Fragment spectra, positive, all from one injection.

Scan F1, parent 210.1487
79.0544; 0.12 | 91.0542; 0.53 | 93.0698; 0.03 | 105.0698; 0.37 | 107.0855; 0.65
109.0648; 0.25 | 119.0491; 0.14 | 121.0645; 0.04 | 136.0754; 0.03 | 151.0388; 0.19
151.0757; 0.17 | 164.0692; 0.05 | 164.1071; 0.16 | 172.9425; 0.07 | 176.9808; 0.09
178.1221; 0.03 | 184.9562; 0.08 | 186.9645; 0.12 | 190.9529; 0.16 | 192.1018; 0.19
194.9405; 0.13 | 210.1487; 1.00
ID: Assigned ions: 109.0648 C7H9O+, 107.0855 C8H11+, 105.0698 C8H9+, 91.0542 C7H7+. Ion formula C12H20NO2+; adduct and structure open. Eluted at 77 s.

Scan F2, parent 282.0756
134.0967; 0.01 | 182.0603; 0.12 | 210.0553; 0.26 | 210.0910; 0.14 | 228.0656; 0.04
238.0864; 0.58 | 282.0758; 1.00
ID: Main product ions: 238.0864 C15H12NO2+, 228.0656 C13H10NO3+, 210.0910 C14H12NO+, 210.0553 C13H8NO2+, 182.0603 C12H8NO+. Ion C16H12NO4+, likely [M+H]+ of C16H11NO4; structure open. Eluted at 433 s.

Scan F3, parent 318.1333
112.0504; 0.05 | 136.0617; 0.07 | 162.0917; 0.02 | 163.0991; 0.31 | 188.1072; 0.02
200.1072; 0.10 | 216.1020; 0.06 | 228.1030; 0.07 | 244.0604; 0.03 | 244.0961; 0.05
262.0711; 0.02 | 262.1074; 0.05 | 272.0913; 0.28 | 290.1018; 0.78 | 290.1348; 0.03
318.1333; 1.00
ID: Fragment formulas: 290.1018 C15H16NO5+, 272.0913 C15H14NO4+, 216.1020 C13H14NO2+, 200.1072 C13H14NO+. Ion C17H20NO5+, likely [M+H]+ of C17H19NO5; structure open. Eluted at 454 s.

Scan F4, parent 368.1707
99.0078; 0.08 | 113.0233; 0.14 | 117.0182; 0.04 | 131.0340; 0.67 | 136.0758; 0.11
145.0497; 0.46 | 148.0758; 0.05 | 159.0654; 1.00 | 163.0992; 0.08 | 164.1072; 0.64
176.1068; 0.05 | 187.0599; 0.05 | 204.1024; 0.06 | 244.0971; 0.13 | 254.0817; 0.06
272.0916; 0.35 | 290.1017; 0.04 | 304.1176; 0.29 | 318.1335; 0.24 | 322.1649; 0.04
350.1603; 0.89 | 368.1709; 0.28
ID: Ion C18H26NO7+, likely [M+H]+ of C18H25NO7; structure open. Eluted at 467 s.

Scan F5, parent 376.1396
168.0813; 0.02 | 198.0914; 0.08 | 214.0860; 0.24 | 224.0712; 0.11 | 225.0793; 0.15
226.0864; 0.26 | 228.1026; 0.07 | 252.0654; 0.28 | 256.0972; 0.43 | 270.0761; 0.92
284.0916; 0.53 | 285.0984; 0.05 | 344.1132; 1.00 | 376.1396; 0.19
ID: Peaks explained: 344.1132 C18H18NO6+, 270.0761 C15H12NO4+. Tentative composition C19H22NO7+. Eluted at 471 s.

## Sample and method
MS platform: Q Exactive
Study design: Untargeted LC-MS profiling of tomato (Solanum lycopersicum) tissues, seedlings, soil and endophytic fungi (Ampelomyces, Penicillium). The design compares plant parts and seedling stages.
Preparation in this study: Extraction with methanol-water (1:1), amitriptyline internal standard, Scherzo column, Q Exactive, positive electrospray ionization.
Run type: pooled QC
Method: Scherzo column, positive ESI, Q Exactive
Title: Tomato Endophyte Positive Mode
